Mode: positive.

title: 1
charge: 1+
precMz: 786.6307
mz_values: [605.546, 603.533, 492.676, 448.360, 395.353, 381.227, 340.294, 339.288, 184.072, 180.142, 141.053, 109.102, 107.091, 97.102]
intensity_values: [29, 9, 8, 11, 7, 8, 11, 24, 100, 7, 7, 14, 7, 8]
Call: Precursor ion composition C45H89NO7P+; no structure assigned. tR 11.3 min.
Assigned peaks: 97.102 = C7H13+; 109.102 = C8H13+; 141.053 = C7H9O3+; 184.072 = C5H15NO4P+; 339.288 = C21H39O3+; 603.533 = C39H71O4+; 605.546 = C39H73O4+

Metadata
Acquired on: maXis
Run type: blank
Method: organic extract, maXis
Title: Human dataset
Keywords: Human, Gastrointestinal tract
